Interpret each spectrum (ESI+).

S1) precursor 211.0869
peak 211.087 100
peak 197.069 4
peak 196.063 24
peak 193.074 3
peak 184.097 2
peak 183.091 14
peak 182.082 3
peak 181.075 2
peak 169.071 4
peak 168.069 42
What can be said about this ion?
Level 2: Pyocyanin | C13H10N2O | [M+H]+ | Cn1c2cccc(=O)c-2nc2ccccc21. Compound class: Organoheterocyclic compounds > Diazanaphthalenes. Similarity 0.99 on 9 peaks. Observed at 169 s.

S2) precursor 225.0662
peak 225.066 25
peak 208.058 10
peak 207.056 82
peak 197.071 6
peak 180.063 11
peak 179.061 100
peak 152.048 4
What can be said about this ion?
C13H8N2O2, seen as [M+H]+. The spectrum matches phenazine-1-carboxylic acid, C(=O)(O)c1cccc2nc3ccccc3nc12 (MSI level 2). Compound class: Organoheterocyclic compounds > Diazanaphthalenes. Observed at 324 s.

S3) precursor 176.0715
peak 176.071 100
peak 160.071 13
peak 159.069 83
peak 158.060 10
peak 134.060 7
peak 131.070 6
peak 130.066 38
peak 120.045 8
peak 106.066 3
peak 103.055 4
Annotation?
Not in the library, but it fragments like a known compound (O=C(O)Cn1ccc(=O)c2ccccc21) offset by -27.9949 = -CO. 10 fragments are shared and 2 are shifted. That gives C10H9NO2 ([M+H]+). The link is tentative. Observed at 216 s.

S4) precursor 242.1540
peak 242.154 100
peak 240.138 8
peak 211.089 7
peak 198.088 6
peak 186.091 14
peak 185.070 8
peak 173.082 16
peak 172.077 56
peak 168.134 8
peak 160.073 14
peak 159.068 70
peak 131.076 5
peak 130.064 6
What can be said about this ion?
Ion formula C16H20NO+; adduct and structure open. Likely class: Quinolines and derivatives. (p = 1.00). Observed at 345 s.

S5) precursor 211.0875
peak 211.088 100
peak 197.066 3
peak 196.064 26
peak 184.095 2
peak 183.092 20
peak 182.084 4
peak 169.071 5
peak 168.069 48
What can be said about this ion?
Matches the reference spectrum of Pyocyanin. Formula C13H10N2O, ion [M+H]+, structure Cn1c2cccc(=O)c-2nc2ccccc21. (Organoheterocyclic compounds > Diazanaphthalenes). Observed at 179 s.

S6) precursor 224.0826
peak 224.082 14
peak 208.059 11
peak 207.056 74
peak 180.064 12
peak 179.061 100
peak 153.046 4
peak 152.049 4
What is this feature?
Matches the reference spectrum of phenazine-1-carboxamide. Formula C13H9N3O, ion [M+H]+, structure NC(=O)c1cccc2nc3ccccc3nc12. Belongs to Diazanaphthalenes. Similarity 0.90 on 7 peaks. Observed at 295 s.

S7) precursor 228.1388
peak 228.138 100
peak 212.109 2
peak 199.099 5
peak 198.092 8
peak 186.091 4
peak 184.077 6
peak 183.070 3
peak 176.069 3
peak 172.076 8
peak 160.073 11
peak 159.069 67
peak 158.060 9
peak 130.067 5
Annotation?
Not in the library, but it fragments like 2-(hept-2-en-1-yl)quinolin-4(1H)-one (CCCCC=CCc1cc(=O)c2ccccc2[nH]1) offset by -14.0157 = -CH2. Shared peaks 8, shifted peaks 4. That gives C15H17NO ([M+H]+). Suggests one CH2 fewer (demethylated form or lower homolog). The scaffold is a hypothesis. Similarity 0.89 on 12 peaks. Observed at 319 s.

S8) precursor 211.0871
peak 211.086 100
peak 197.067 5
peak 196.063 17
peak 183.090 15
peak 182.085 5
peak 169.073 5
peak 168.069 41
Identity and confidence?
Level 2: Pyocyanin | C13H10N2O | [M+H]+ | Cn1c2cccc(=O)c-2nc2ccccc21. Class: Diazanaphthalenes. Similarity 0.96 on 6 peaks. Observed at 106 s.

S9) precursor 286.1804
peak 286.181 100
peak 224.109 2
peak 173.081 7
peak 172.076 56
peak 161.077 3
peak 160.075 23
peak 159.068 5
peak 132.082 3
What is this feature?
Ion C18H24NO2+, likely [M+H]+ of C18H23NO2; structure open. Likely class: Quinolines and derivatives. (p = 0.97). Observed at 340 s.

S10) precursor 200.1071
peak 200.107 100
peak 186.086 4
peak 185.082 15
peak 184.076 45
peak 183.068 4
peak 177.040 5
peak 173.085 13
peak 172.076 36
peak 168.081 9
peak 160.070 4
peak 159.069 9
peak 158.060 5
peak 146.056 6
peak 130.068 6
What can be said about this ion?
Best formula C13H13NO as [M+H]+; not identified further. Observed at 260 s.

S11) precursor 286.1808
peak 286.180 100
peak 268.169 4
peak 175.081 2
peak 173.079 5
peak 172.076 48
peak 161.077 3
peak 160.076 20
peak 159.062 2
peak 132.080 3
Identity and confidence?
Ion C18H24NO2+, likely [M+H]+ of C18H23NO2; structure open. Likely class: Quinolines and derivatives. (p = 0.96). Observed at 341 s.

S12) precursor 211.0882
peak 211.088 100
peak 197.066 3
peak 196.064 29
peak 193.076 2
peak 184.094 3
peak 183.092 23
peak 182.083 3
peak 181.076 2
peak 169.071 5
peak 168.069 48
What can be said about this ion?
Level 2: Pyocyanin | C13H10N2O | [M+H]+ | Cn1c2cccc(=O)c-2nc2ccccc21. Class: Organoheterocyclic compounds > Diazanaphthalenes. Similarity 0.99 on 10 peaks. Observed at 180 s.

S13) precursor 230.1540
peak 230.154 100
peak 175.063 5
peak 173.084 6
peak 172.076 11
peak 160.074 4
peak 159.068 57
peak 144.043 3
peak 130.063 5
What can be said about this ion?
Ion C15H20NO+, likely [M+H]+ of C15H19NO; structure open. Likely class: Quinolines and derivatives. (p = 0.99). Observed at 341 s.
Possible structures for C15H19NO [M+H]+ (probability): 2-hexyl-1H-quinolin-4-one, CCCCCCc1cc(=O)c2ccccc2[nH]1 (in silico): 19%; 2-(2,3-dimethylbutyl)quinoline-4-one, CC(C)C(C)Cc1cc(=O)c2ccccc2[nH]1: 7%; other: 74%

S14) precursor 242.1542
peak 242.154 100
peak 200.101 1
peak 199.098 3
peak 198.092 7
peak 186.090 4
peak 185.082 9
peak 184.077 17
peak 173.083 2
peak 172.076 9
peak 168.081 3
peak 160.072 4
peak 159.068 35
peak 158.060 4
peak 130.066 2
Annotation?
Level 2: 2-(hept-2-en-1-yl)quinolin-4(1H)-one | C16H19NO | [M+H]+ | CCCCC=CCc1cc(=O)c2ccccc2[nH]1. Belongs to Quinolines and derivatives. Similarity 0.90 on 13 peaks. Observed at 359 s.

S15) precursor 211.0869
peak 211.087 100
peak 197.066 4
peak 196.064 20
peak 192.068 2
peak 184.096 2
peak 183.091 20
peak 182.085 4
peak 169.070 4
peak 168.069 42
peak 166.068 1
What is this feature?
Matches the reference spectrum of Pyocyanin. Formula C13H10N2O, ion [M+H]+, structure Cn1c2cccc(=O)c-2nc2ccccc21. Compound class: Diazanaphthalenes. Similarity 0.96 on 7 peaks. Observed at 170 s.

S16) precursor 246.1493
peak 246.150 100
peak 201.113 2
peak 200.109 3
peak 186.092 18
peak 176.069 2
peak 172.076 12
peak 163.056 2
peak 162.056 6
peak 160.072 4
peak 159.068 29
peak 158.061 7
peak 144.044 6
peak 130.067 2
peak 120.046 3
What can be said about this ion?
Level 3: related to the [M+H]+ ion of HHQ, CCCCCCCc1cc(=O)c2ccccc2[nH]1, with +O -CH2 (+1.9793 Da). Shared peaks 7, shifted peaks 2. Formula C15H19NO2, [M+H]+. Treat the relationship as a lead only. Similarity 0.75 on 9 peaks. Observed at 349 s.

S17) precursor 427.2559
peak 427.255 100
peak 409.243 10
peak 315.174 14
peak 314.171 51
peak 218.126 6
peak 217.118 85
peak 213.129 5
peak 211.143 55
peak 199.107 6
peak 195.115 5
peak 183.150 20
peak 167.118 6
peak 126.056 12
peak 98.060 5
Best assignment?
Ion C20H35N4O6+, likely [M+H]+ of C20H34N4O6; structure open. Likely class: Polypeptides. (p = 0.98). Observed at 189 s.
Possible structures for C20H34N4O6 [M+H]+ (probability): CC(C)CC(N)C(=O)N1CCCC1C(=O)N1CCCC1C(=O)NC(C(=O)O)C(C)O (in silico): 12%; CCC(C)C(N)C(=O)N1CCCC1C(=O)N1CCCC1C(=O)NC(C(=O)O)C(C)O (in silico): 8%; other: 80%

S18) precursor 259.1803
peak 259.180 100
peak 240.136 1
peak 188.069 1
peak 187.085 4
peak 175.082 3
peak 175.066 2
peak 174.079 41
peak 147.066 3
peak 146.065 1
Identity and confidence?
Ion C16H23N2O+, likely [M+H]+ of C16H22N2O; structure open. Likely class: Quinolines and derivatives. (p = 0.97). Observed at 310 s.
Possible structures for C16H22N2O [M+H]+ (probability): 3-amino-2-heptyl-1H-quinolin-4-one, CCCCCCCc1[nH]c2ccccc2c(=O)c1N: 12%; other: 88%

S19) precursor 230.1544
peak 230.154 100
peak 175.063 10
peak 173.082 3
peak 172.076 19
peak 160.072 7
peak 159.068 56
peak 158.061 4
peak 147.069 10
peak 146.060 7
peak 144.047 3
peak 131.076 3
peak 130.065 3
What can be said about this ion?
Ion C15H20NO+, likely [M+H]+ of C15H19NO; structure open. Likely class: Quinolines and derivatives. (p = 0.96). Observed at 342 s.
Possible structures for C15H19NO [M+H]+ (probability): 2-hexyl-1H-quinolin-4-one, CCCCCCc1cc(=O)c2ccccc2[nH]1 (in silico): 19%; 2-(2,3-dimethylbutyl)quinoline-4-one, CC(C)C(C)Cc1cc(=O)c2ccccc2[nH]1: 7%; other: 74%

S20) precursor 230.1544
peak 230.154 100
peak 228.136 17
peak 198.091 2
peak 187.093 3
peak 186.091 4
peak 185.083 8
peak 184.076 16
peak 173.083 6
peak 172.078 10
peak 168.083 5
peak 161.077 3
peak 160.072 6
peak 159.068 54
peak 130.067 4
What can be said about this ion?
Ion C15H20NO+, likely [M+H]+ of C15H19NO; structure open. Likely class: Quinolines and derivatives. (p = 0.99). Observed at 333 s.
Possible structures for C15H19NO [M+H]+ (probability): 2-hexyl-1H-quinolin-4-one, CCCCCCc1cc(=O)c2ccccc2[nH]1 (in silico): 15%; 2-(2,3-dimethylbutyl)quinoline-4-one, CC(C)C(C)Cc1cc(=O)c2ccccc2[nH]1: 6%; other: 79%

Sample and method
Organisms in the study include: Pseudomonas, Stenotrophomonas, Achromobacter
Instrument: maXis
Material: bacterial culture
Health: cystic fibrosis lung isolate
Data set: MicrobialIsolates CFlungs
